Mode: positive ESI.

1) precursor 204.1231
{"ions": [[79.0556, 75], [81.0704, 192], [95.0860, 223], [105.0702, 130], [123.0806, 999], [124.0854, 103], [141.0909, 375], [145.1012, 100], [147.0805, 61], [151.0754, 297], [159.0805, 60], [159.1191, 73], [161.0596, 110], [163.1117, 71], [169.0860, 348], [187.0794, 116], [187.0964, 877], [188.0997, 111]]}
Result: Composition C9H18NO4+; not identified further. Elutes at 2.1 min.
Assigned peaks: m/z 187.0964 C9H15O4+ (loss of NH3); m/z 169.0860 C9H13O3+ (loss of H2O + NH3); m/z 151.0754 C9H11O2+ (loss of 2 H2O + NH3); m/z 141.0909 C8H13O2+ (loss of CH5NO2); m/z 123.0806 C8H11O+ (loss of CH7NO3); m/z 105.0702 C8H9+ (loss of CH9NO4); m/z 95.0860 C7H11+ (loss of C2H7NO4); m/z 81.0704 C6H9+ (loss of C3H9NO4)

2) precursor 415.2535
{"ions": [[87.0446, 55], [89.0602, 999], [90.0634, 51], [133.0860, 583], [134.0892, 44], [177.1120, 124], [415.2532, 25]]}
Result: Level 3: C18H38O10 | [M+H]+ | Nonaethylene glycol or isomer | OCCOCCOCCOCCOCCOCCOCCOCCOCCO. Compound class: Organic oxygen compounds > Organooxygen compounds. Elutes at 2.1 min.
Assigned peaks: m/z 415.2532 C18H39O10+ (precursor); m/z 177.1120 C8H17O4+; m/z 133.0860 C6H13O3+; m/z 89.0602 C4H9O2+; m/z 87.0446 C4H7O2+

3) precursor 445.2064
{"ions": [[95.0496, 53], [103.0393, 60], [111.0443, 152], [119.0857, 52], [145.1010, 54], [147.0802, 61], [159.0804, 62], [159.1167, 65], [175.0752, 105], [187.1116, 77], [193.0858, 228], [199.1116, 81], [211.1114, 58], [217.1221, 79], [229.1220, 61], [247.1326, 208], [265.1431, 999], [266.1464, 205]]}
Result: C21H32O10, [M+H]+, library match (level 2). SMILES C(O)C1OC(OC2CC3(C)COC(C)(C2)C3(O)C=CC(C)=CC(=O)O)C(O)C(O)C1O No standard was run, so an isomer is possible. (Prenol lipids). Elutes at 2.1 min.
Assigned peaks: m/z 265.1431 C15H21O4+ (loss of C6H12O6); m/z 247.1326 C15H19O3+ (loss of C6H14O7); m/z 229.1220 C15H17O2+; m/z 217.1221 C14H17O2+; m/z 211.1114 C15H15O+; m/z 199.1116 C14H15O+; m/z 193.0858 C11H13O3+; m/z 187.1116 C13H15O+; m/z 175.0752 C11H11O2+; m/z 159.1167 C12H15+; m/z 159.0804 C11H11O+; m/z 147.0802 C10H11O+; m/z 145.1010 C11H13+; m/z 119.0857 C9H11+; m/z 111.0443 C6H7O2+; m/z 95.0496 C6H7O+

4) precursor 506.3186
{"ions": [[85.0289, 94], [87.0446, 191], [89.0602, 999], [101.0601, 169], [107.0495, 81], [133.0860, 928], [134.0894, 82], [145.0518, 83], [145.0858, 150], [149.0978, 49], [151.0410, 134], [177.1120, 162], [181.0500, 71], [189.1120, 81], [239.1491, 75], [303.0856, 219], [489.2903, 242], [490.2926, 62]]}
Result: Likely formula C21H44O12 ([M+NH4]+, ion C21H48NO12+). Elutes at 2.2 min.
Candidates for C21H44O12 [M+NH4]+, with the chance of each: 0.06 OCCOCCOCCOCCOCCOCC(O)COCCOCCOCCOCCO (in silico); 0.06 OCCOCCOCCOCCOCCOCCOCC(O)COCCOCCOCCO (in silico); 0.88 something else
Assigned peaks: m/z 489.2903 C21H45O12+ (loss of NH3); m/z 239.1491 C10H23O6+; m/z 189.1120 C9H17O4+; m/z 181.0500 C9H9O4+; m/z 177.1120 C8H17O4+; m/z 145.0858 C7H13O3+; m/z 133.0860 C6H13O3+; m/z 107.0495 C7H7O+; m/z 101.0601 C5H9O2+; m/z 89.0602 C4H9O2+; m/z 87.0446 C4H7O2+; m/z 85.0289 C4H5O2+

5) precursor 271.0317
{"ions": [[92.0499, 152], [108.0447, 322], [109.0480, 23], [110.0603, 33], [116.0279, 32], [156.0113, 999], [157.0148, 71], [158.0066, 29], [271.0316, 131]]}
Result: [M+H]+ of sulfamethizole (C9H10N4O2S2); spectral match. Cc1nnc(NS(=O)(=O)c2ccc(N)cc2)s1. Belongs to Benzenoids > Benzene and substituted derivatives. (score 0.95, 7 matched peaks). Elutes at 2.2 min.
Assigned peaks: m/z 271.0316 C9H11N4O2S2+ (precursor); m/z 156.0113 C6H6NO2S+ (piece *S(=O)(=O)c1ccc(N)cc1); m/z 116.0279 C3H6N3S+ (loss of C6H5NO2S); m/z 108.0447 C6H6NO+ (loss of C3H5N3OS2); m/z 92.0499 C6H6N+ (piece *c1ccc(N)cc1)

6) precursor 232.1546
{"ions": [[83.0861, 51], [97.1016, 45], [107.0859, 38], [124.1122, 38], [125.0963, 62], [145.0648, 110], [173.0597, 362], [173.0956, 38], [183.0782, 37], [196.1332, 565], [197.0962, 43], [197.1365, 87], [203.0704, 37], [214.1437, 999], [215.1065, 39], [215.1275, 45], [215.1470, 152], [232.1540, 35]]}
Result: Composition C11H22NO4+; not identified further. Elutes at 2.2 min.
Assigned peaks: m/z 232.1540 C11H22NO4+ (precursor); m/z 215.1275 C11H19O4+ (loss of NH3); m/z 214.1437 C11H20NO3+ (loss of H2O); m/z 196.1332 C11H18NO2+ (loss of 2 H2O); m/z 125.0963 C8H13O+ (loss of C3H9NO3); m/z 97.1016 C7H13+ (loss of C4H9NO4); m/z 83.0861 C6H11+ (loss of C5H11NO4)

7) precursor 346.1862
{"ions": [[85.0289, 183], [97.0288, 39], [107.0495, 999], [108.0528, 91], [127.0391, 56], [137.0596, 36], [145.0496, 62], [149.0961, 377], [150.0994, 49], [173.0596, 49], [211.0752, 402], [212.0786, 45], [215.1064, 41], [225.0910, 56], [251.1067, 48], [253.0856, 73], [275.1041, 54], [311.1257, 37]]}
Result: Likely formula C16H24O7 ([M+NH4]+, ion C16H28NO7+). Elutes at 2.2 min.
Candidates for C16H24O7 [M+NH4]+, with the chance of each: 0.46 Rhododendrin, CC(CCc1ccc(O)cc1)OC1OC(CO)C(O)C(O)C1O; 0.17 CC(O)CCc1ccc(OC2OC(CO)C(O)C(O)C2O)cc1; 0.37 something else
Assigned peaks: m/z 215.1064 C14H15O2+ (loss of C2H13NO5); m/z 173.0596 C11H9O2+ (loss of C5H19NO5); m/z 149.0961 C10H13O+ (loss of C6H15NO6); m/z 145.0496 C6H9O4+; m/z 127.0391 C6H7O3+; m/z 107.0495 C7H7O+; m/z 85.0289 C4H5O2+

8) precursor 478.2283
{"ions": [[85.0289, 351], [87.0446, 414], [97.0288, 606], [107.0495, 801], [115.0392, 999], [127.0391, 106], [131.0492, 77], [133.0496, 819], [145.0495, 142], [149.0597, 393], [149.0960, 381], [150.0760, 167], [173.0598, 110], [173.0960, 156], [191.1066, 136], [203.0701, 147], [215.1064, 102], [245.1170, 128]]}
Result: C21H32O11, [M+NH4]+, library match (level 2). SMILES CC(CCc1ccc(O)cc1)OC1OC(COC2OCC(O)(CO)C2O)C(O)C(O)C1O A positional isomer or stereoisomer could give the same spectrum. (Lipids and lipid-like molecules / Fatty Acyls). Elutes at 2.2 min.
Assigned peaks: m/z 245.1170 C15H17O3+; m/z 215.1064 C14H15O2+; m/z 203.0701 C12H11O3+; m/z 191.1066 C12H15O2+; m/z 173.0960 C12H13O+; m/z 173.0598 C11H9O2+; m/z 150.0760 C5H12NO4+; m/z 149.0960 C10H13O+; m/z 149.0597 C9H9O2+; m/z 145.0495 C6H9O4+; m/z 133.0496 C5H9O4+; m/z 131.0492 C9H7O+; m/z 127.0391 C6H7O3+; m/z 115.0392 C5H7O3+; m/z 107.0495 C7H7O+; m/z 97.0288 C5H5O2+; m/z 87.0446 C4H7O2+; m/z 85.0289 C4H5O2+

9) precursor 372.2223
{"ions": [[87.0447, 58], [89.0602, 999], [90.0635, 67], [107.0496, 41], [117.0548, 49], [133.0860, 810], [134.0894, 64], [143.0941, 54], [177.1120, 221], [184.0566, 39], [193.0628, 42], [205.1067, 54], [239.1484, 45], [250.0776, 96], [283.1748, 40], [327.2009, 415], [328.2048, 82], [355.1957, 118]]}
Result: Likely formula C15H30O9 ([M+NH4]+, ion C15H34NO9+). Class: Carboxylic acids and derivatives. Elutes at 2.2 min.
Candidates for C15H30O9 [M+NH4]+, with the chance of each: 0.43 O=C(O)CCOCCOCCOCCOCCOCCOCCO; 0.09 COC(=O)COCCOCCOCCOCCOCCOCCO; 0.48 something else
Assigned peaks: m/z 355.1957 C15H31O9+ (loss of NH3); m/z 327.2009 C14H31O8+ (loss of CH3NO); m/z 239.1484 C10H23O6+ (loss of C5H11NO3); m/z 177.1120 C8H17O4+ (loss of C7H17NO5); m/z 133.0860 C6H13O3+; m/z 117.0548 C5H9O3+; m/z 107.0496 C7H7O+; m/z 89.0602 C4H9O2+; m/z 87.0447 C4H7O2+

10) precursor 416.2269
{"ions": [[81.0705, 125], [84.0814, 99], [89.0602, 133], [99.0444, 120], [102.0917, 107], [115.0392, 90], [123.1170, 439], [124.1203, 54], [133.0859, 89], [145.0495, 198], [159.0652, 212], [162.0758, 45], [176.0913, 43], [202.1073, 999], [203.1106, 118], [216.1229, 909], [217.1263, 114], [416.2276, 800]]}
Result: Likely formula C20H33NO8 ([M+H]+, ion C20H34NO8+). Elutes at 2.2 min.
Assigned peaks: m/z 416.2276 C20H34NO8+ (precursor); m/z 216.1229 C10H18NO4+; m/z 202.1073 C9H16NO4+; m/z 176.0913 C7H14NO4+; m/z 162.0758 C6H12NO4+; m/z 159.0652 C7H11O4+; m/z 145.0495 C6H9O4+; m/z 133.0859 C6H13O3+; m/z 123.1170 C9H15+; m/z 115.0392 C5H7O3+; m/z 102.0917 C5H12NO+; m/z 99.0444 C5H7O2+; m/z 89.0602 C4H9O2+; m/z 84.0814 C5H10N+; m/z 81.0705 C6H9+

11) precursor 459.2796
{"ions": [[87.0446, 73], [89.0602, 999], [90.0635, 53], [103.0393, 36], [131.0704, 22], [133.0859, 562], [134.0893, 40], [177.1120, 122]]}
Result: Tentative: decaethylene glycol (C20H42O11, [M+H]+), OCCOCCOCCOCCOCCOCCOCCOCCOCCOCCO, or a close isomer. Compound class: Organic oxygen compounds > Organooxygen compounds. Elutes at 2.3 min.
Assigned peaks: m/z 177.1120 C8H17O4+; m/z 133.0859 C6H13O3+; m/z 131.0704 C6H11O3+; m/z 89.0602 C4H9O2+; m/z 87.0446 C4H7O2+

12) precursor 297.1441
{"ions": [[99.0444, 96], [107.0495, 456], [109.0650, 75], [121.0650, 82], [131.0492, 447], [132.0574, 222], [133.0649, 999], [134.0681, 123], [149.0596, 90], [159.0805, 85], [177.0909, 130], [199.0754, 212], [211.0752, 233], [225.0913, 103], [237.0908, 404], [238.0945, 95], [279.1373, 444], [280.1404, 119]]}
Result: Best formula C14H20N2O5 as [M+H]+; not identified further. Elutes at 2.3 min.
Assigned peaks: m/z 199.0754 C13H11O2+ (loss of CH10N2O3); m/z 177.0909 C11H13O2+ (loss of C3H8N2O3); m/z 159.0805 C11H11O+ (loss of C3H10N2O4); m/z 149.0596 C9H9O2+ (loss of C5H12N2O3); m/z 133.0649 C9H9O+ (loss of C5H12N2O4); m/z 132.0574 C9H8O+•; m/z 131.0492 C9H7O+ (loss of C5H14N2O4); m/z 121.0650 C8H9O+ (loss of C6H12N2O4); m/z 109.0650 C7H9O+ (loss of C7H12N2O4); m/z 107.0495 C7H7O+ (loss of C7H14N2O4); m/z 99.0444 C5H7O2+ (loss of C9H14N2O3)

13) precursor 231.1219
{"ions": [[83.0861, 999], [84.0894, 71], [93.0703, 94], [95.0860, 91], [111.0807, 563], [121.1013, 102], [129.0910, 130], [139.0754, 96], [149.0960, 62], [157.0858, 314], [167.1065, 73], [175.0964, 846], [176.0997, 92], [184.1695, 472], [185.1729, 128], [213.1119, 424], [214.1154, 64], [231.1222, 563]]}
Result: Likely formula C11H18O5 ([M+H]+, ion C11H19O5+). Elutes at 2.3 min.
Candidates for C11H18O5 [M+H]+, with the chance of each: 0.23 8-(oxiran-2-ylmethoxy)-8-oxooctanoic acid, O=C(O)CCCCCCC(=O)OCC1CO1; 0.77 something else
Assigned peaks: m/z 231.1222 C11H19O5+ (precursor); m/z 213.1119 C11H17O4+ (loss of H2O); m/z 175.0964 C8H15O4+ (loss of C3H4O); m/z 167.1065 C10H15O2+ (loss of CH2O2 + H2O); m/z 157.0858 C8H13O3+ (loss of C3H6O2); m/z 149.0960 C10H13O+ (loss of CH6O4); m/z 139.0754 C8H11O2+ (loss of C3H8O3); m/z 129.0910 C7H13O2+ (loss of C4H6O3); m/z 121.1013 C9H13+ (loss of C2H6O5); m/z 111.0807 C7H11O+ (loss of C4H8O4); m/z 95.0860 C7H11+ (loss of C4H8O5); m/z 93.0703 C7H9+ (loss of C4H10O5); m/z 83.0861 C6H11+ (loss of C5H8O5)

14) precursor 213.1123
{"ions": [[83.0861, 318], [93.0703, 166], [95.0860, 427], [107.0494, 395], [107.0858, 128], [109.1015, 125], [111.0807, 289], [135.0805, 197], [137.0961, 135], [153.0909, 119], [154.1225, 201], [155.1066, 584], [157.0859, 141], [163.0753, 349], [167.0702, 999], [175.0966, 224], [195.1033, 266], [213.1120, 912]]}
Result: Composition C11H17O4+; not identified further. Elutes at 2.3 min.
Assigned peaks: m/z 213.1120 C11H17O4+ (precursor); m/z 175.0966 C8H15O4+ (loss of C3H2); m/z 167.0702 C9H11O3+ (loss of C2H6O); m/z 163.0753 C10H11O2+ (loss of CH6O2); m/z 157.0859 C8H13O3+ (loss of C3H4O); m/z 155.1066 C9H15O2+ (loss of C2H2O2); m/z 153.0909 C9H13O2+ (loss of C2H4O2); m/z 137.0961 C9H13O+ (loss of C2H4O3); m/z 135.0805 C9H11O+ (loss of C2H6O3); m/z 111.0807 C7H11O+ (loss of C4H6O3); m/z 109.1015 C8H13+ (loss of C3H4O4); m/z 107.0858 C8H11+ (loss of C3H6O4); m/z 107.0494 C7H7O+ (loss of C4H10O3); m/z 95.0860 C7H11+ (loss of C4H6O4); m/z 93.0703 C7H9+ (loss of C4H8O4); m/z 83.0861 C6H11+ (loss of C5H6O4)

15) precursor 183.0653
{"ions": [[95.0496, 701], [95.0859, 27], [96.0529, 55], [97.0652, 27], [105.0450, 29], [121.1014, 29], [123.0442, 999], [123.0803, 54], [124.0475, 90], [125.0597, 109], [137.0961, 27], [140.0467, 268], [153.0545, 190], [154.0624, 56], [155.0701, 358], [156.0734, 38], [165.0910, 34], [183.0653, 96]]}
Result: Likely formula C9H10O4 ([M+H]+, ion C9H11O4+). Elutes at 2.3 min.
Candidates for C9H10O4 [M+H]+, with the chance of each: 0.29 Syringaldehyde, COc1cc(C=O)cc(OC)c1O; 0.03 5-hydroxy-2,4-dimethoxybenzaldehyde, COc1cc(OC)c(C=O)cc1O; 0.03 4-hydroxy-2,5-dimethoxybenzaldehyde, COc1cc(C=O)c(OC)cc1O; 0.65 something else
Assigned peaks: m/z 183.0653 C9H11O4+ (precursor); m/z 155.0701 C8H11O3+ (loss of CO); m/z 153.0545 C8H9O3+ (loss of CH2O); m/z 140.0467 C7H8O3+•; m/z 125.0597 C7H9O2+ (loss of C2H2O2); m/z 123.0442 C7H7O2+ (loss of C2H4O2); m/z 95.0496 C6H7O+ (loss of C3H4O3)

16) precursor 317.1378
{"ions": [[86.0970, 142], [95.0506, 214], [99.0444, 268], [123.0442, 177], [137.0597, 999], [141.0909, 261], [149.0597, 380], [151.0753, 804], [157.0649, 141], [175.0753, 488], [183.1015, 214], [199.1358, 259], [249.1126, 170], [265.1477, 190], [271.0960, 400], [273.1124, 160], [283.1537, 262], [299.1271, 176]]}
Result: Formula only (level 4): ion C18H21O5+; adduct uncertain. Elutes at 2.3 min.
Assigned peaks: m/z 299.1271 C18H19O4+ (loss of H2O); m/z 273.1124 C16H17O4+ (loss of C2H4O); m/z 271.0960 C16H15O4+ (loss of C2H6O); m/z 249.1126 C14H17O4+ (loss of C4H4O); m/z 183.1015 C10H15O3+ (loss of C8H6O2); m/z 175.0753 C11H11O2+ (loss of C7H10O3); m/z 157.0649 C11H9O+ (loss of C7H12O4); m/z 151.0753 C9H11O2+ (loss of C9H10O3); m/z 149.0597 C9H9O2+ (loss of C9H12O3); m/z 141.0909 C8H13O2+ (loss of C10H8O3); m/z 137.0597 C8H9O2+ (loss of C10H12O3); m/z 123.0442 C7H7O2+ (loss of C11H14O3); m/z 99.0444 C5H7O2+

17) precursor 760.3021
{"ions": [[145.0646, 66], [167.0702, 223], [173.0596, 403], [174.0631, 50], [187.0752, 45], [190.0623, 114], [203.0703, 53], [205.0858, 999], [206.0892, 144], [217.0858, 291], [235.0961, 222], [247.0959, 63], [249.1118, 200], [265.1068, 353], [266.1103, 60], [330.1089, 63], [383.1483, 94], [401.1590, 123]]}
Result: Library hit: Eleutheroside E; C34H46O18; [M+NH4]+; COc1cc(C2OCC3C(c4cc(OC)c(OC5OC(CO)C(O)C(O)C5O)c(OC)c4)OCC23)cc(OC)c1OC1OC(CO)C(O)C(O)C1O. Stereochemistry is not determined. Compound class: Lignan glycosides. Elutes at 2.3 min.
Assigned peaks: m/z 401.1590 C22H25O7+; m/z 383.1483 C22H23O6+; m/z 265.1068 C14H17O5+; m/z 247.0959 C14H15O4+; m/z 235.0961 C13H15O4+; m/z 217.0858 C13H13O3+; m/z 205.0858 C12H13O3+; m/z 203.0703 C12H11O3+; m/z 190.0623 C11H10O3+•; m/z 187.0752 C12H11O2+; m/z 173.0596 C11H9O2+; m/z 167.0702 C9H11O3+; m/z 145.0646 C10H9O+

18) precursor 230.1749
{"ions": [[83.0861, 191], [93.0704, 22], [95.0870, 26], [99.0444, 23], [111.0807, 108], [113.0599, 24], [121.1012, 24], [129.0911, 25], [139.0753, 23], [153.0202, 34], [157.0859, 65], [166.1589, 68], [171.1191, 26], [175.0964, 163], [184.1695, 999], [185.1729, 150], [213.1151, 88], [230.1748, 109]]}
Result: Likely formula C12H23NO3 ([M+H]+, ion C12H24NO3+). Class: Carboxylic acids and derivatives. Elutes at 2.3 min.
Assigned peaks: m/z 230.1748 C12H24NO3+ (precursor); m/z 184.1695 C11H22NO+ (loss of CH2O2); m/z 166.1589 C11H20N+ (loss of CH2O2 + H2O); m/z 157.0859 C8H13O3+ (loss of C4H11N); m/z 111.0807 C7H11O+ (loss of C5H13NO2); m/z 83.0861 C6H11+ (loss of C6H13NO3)

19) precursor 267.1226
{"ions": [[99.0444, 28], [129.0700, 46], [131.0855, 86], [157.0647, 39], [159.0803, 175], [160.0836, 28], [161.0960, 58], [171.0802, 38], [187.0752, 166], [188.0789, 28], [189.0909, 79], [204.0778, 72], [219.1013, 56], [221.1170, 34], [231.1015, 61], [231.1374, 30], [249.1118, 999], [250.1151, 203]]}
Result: Likely formula C14H18O5 ([M+H]+, ion C14H19O5+). Elutes at 2.3 min.
Assigned peaks: m/z 249.1118 C14H17O4+ (loss of H2O); m/z 231.1015 C14H15O3+ (loss of 2 H2O); m/z 219.1013 C13H15O3+ (loss of CH4O2); m/z 189.0909 C12H13O2+ (loss of C2H6O3); m/z 187.0752 C12H11O2+ (loss of C2H8O3); m/z 161.0960 C11H13O+ (loss of C3H6O4); m/z 159.0803 C11H11O+ (loss of C3H8O4); m/z 131.0855 C10H11+ (loss of C4H8O5); m/z 129.0700 C10H9+ (loss of C4H10O5)

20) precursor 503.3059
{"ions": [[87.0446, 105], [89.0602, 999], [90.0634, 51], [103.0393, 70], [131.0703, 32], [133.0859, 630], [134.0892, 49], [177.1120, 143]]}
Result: [M+H]+, C22H46O12, O(CCO)CCOCCOCCOCCOCCOCCOCCOCCOCCOCCO, undecaethylene glycol [level 2]. Belongs to Organooxygen compounds. Elutes at 2.3 min.
Assigned peaks: m/z 177.1120 C8H17O4+ (piece *CCOCCOCCOCCO); m/z 133.0859 C6H13O3+ (piece *CCOCCOCCO); m/z 131.0703 C6H11O3+; m/z 89.0602 C4H9O2+ (piece *CCOCCO); m/z 87.0446 C4H7O2+

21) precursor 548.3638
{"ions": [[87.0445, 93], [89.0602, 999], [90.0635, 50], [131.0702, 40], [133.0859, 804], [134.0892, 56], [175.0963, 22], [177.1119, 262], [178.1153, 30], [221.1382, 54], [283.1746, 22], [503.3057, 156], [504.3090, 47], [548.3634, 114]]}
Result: Likely formula C24H50O12 ([M+NH4]+, ion C24H54NO12+). Class: Organooxygen compounds. Elutes at 2.3 min.
Candidates for C24H50O12 [M+NH4]+, with the chance of each: 0.13 CCOCCOCCOCCOCCOCCOCCOCCOCCOCCOCCOCCO (in silico); 0.87 something else
Assigned peaks: m/z 548.3634 C24H54NO12+ (precursor); m/z 503.3057 C22H47O12+ (loss of C2H7N); m/z 221.1382 C10H21O5+; m/z 177.1119 C8H17O4+; m/z 133.0859 C6H13O3+; m/z 89.0602 C4H9O2+; m/z 87.0445 C4H7O2+

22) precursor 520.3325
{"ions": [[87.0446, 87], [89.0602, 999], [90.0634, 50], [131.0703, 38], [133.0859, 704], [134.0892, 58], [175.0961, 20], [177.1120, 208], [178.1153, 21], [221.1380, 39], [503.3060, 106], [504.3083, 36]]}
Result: Level 2: undecaethylene glycol | C22H46O12 | [M+NH4]+ | OCCOCCOCCOCCOCCOCCOCCOCCOCCOCCOCCO. Belongs to Organooxygen compounds. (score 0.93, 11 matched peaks). Elutes at 2.4 min.
Assigned peaks: m/z 503.3060 C22H47O12+ (loss of NH3); m/z 221.1380 C10H21O5+ (piece *CCOCCOCCOCCOCCO); m/z 177.1120 C8H17O4+ (piece *CCOCCOCCOCCO); m/z 175.0961 C8H15O4+; m/z 133.0859 C6H13O3+ (piece *CCOCCOCCO); m/z 131.0703 C6H11O3+; m/z 89.0602 C4H9O2+ (piece *CCOCCO); m/z 87.0446 C4H7O2+

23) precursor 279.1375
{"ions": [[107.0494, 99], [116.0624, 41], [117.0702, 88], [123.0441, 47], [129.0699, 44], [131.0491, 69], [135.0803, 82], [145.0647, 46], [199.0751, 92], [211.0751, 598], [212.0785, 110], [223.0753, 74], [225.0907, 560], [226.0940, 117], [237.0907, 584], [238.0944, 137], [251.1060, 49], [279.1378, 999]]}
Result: Composition C19H19O2+; not identified further. Elutes at 2.4 min.
Assigned peaks: m/z 279.1378 C19H19O2+ (precursor); m/z 251.1060 C17H15O2+ (loss of C2H4); m/z 237.0907 C16H13O2+ (loss of C3H6); m/z 225.0907 C15H13O2+ (loss of C4H6); m/z 223.0753 C15H11O2+ (loss of C4H8); m/z 211.0751 C14H11O2+ (loss of C5H8); m/z 199.0751 C13H11O2+ (loss of C6H8); m/z 145.0647 C10H9O+ (loss of C9H10O); m/z 135.0803 C9H11O+ (loss of C10H8O); m/z 131.0491 C9H7O+ (loss of C10H12O); m/z 129.0699 C10H9+ (loss of C9H10O2); m/z 123.0441 C7H7O2+ (loss of C12H12); m/z 117.0702 C9H9+ (loss of C10H10O2); m/z 107.0494 C7H7O+ (loss of C12H12O)

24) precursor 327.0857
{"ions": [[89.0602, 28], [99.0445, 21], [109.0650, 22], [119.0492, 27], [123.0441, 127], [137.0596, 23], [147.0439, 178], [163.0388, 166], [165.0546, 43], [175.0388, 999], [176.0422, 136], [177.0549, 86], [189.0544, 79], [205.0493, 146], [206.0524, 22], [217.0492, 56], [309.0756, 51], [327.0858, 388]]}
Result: Composition C18H15O6+; not identified further. Class: Flavonoids. Elutes at 2.4 min.
Assigned peaks: m/z 327.0858 C18H15O6+ (precursor); m/z 309.0756 C18H13O5+ (loss of H2O); m/z 217.0492 C12H9O4+ (loss of C6H6O2); m/z 205.0493 C11H9O4+ (loss of C7H6O2); m/z 189.0544 C11H9O3+ (loss of C7H6O3); m/z 177.0549 C10H9O3+ (loss of C8H6O3); m/z 175.0388 C10H7O3+ (loss of C8H8O3); m/z 165.0546 C9H9O3+ (loss of C9H6O3); m/z 163.0388 C9H7O3+ (loss of C9H8O3); m/z 147.0439 C9H7O2+ (loss of C9H8O4); m/z 123.0441 C7H7O2+

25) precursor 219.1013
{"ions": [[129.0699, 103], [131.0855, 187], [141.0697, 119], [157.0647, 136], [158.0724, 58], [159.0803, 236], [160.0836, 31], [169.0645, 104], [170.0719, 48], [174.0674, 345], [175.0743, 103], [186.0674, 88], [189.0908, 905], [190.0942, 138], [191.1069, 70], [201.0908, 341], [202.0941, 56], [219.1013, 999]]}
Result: Composition C13H15O3+; not identified further. May be an in-source fragment. Elutes at 2.4 min.
Assigned peaks: m/z 219.1013 C13H15O3+ (precursor); m/z 201.0908 C13H13O2+ (loss of H2O); m/z 191.1069 C12H15O2+ (loss of CO); m/z 189.0908 C12H13O2+ (loss of CH2O); m/z 174.0674 C11H10O2+•; m/z 169.0645 C12H9O+ (loss of CH6O2); m/z 159.0803 C11H11O+ (loss of C2H4O2); m/z 157.0647 C11H9O+ (loss of C2H6O2); m/z 141.0697 C11H9+ (loss of C2H6O3); m/z 131.0855 C10H11+ (loss of C3H4O3); m/z 129.0699 C10H9+ (loss of C3H6O3)

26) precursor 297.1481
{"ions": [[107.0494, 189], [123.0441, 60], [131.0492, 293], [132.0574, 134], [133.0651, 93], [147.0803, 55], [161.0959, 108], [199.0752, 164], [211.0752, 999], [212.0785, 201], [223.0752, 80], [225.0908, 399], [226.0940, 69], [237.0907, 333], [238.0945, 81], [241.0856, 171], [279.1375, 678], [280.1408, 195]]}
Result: Composition C19H21O3+; not identified further. Elutes at 2.4 min.
Assigned peaks: m/z 279.1375 C19H19O2+ (loss of H2O); m/z 241.0856 C15H13O3+ (loss of C4H8); m/z 237.0907 C16H13O2+ (loss of C3H8O); m/z 225.0908 C15H13O2+ (loss of C4H8O); m/z 223.0752 C15H11O2+ (loss of C4H10O); m/z 211.0752 C14H11O2+ (loss of C5H10O); m/z 199.0752 C13H11O2+ (loss of C6H10O); m/z 161.0959 C11H13O+ (loss of C8H8O2); m/z 147.0803 C10H11O+ (loss of C9H10O2); m/z 133.0651 C9H9O+ (loss of C10H12O2); m/z 132.0574 C9H8O+•; m/z 131.0492 C9H7O+ (loss of C10H14O2); m/z 123.0441 C7H7O2+ (loss of C12H14O); m/z 107.0494 C7H7O+ (loss of C12H14O2)

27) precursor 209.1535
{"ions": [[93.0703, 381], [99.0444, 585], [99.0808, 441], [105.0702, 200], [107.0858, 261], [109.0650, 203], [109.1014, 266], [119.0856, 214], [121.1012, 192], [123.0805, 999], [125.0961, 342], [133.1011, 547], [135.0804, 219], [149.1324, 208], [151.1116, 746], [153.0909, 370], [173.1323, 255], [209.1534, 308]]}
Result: Composition C13H21O2+; not identified further. Elutes at 2.4 min.
Assigned peaks: m/z 209.1534 C13H21O2+ (precursor); m/z 173.1323 C13H17+ (loss of 2 H2O); m/z 153.0909 C9H13O2+ (loss of C4H8); m/z 151.1116 C10H15O+ (loss of C3H6O); m/z 149.1324 C11H17+ (loss of C2H4O2); m/z 135.0804 C9H11O+ (loss of C4H10O); m/z 133.1011 C10H13+ (loss of C3H8O2); m/z 125.0961 C8H13O+ (loss of C5H8O); m/z 123.0805 C8H11O+ (loss of C5H10O); m/z 121.1012 C9H13+ (loss of C4H8O2); m/z 119.0856 C9H11+ (loss of C4H10O2); m/z 109.1014 C8H13+ (loss of C5H8O2); m/z 109.0650 C7H9O+ (loss of C6H12O); m/z 107.0858 C8H11+ (loss of C5H10O2); m/z 105.0702 C8H9+ (loss of C5H12O2); m/z 99.0808 C6H11O+ (loss of C7H10O); m/z 99.0444 C5H7O2+ (loss of C8H14); m/z 93.0703 C7H9+ (loss of C6H12O2)

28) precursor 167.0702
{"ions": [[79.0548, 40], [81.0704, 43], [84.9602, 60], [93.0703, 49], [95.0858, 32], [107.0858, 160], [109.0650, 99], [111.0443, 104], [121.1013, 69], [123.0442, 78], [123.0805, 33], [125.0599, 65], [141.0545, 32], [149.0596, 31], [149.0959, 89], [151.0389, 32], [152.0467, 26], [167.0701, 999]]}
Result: Composition C9H11O3+; not identified further. Elutes at 2.4 min.
Assigned peaks: m/z 167.0701 C9H11O3+ (precursor); m/z 152.0467 C8H8O3+•; m/z 151.0389 C8H7O3+ (loss of CH4); m/z 149.0596 C9H9O2+ (loss of H2O); m/z 141.0545 C7H9O3+ (loss of C2H2); m/z 125.0599 C7H9O2+ (loss of C2H2O); m/z 123.0805 C8H11O+ (loss of CO2); m/z 123.0442 C7H7O2+ (loss of C2H4O); m/z 111.0443 C6H7O2+ (loss of C3H4O); m/z 109.0650 C7H9O+ (loss of C2H2O2); m/z 95.0858 C7H11+ (loss of C2O3); m/z 93.0703 C7H9+ (loss of C2H2O3); m/z 81.0704 C6H9+ (loss of C3H2O3); m/z 79.0548 C6H7+ (loss of C3H4O3)

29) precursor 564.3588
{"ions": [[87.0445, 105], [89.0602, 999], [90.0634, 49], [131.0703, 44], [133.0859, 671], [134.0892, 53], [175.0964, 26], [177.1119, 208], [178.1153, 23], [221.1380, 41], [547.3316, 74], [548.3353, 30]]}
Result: dodecaethylene glycol, C24H50O13, [M+NH4]+, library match (level 2). SMILES OCCOCCOCCOCCOCCOCCOCCOCCOCCOCCOCCOCCO. Belongs to Organic oxygen compounds > Organooxygen compounds. Elutes at 2.4 min.
Assigned peaks: m/z 547.3316 C24H51O13+ (loss of NH3); m/z 221.1380 C10H21O5+ (piece *CCOCCOCCOCCOCCO); m/z 177.1119 C8H17O4+ (piece *CCOCCOCCOCCO); m/z 175.0964 C8H15O4+; m/z 133.0859 C6H13O3+ (piece *CCOCCOCCO); m/z 131.0703 C6H11O3+; m/z 89.0602 C4H9O2+ (piece *CCOCCO); m/z 87.0445 C4H7O2+

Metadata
Listed for the study as a whole: Homo sapiens, environmental samples
Mass spectrometer: Orbitrap (Q-Exactive)
Study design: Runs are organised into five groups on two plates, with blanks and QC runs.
Preparation in this study: Swab samples analysed by untargeted LC-MS/MS on a Q-Exactive Orbitrap.
Run details: material: swab
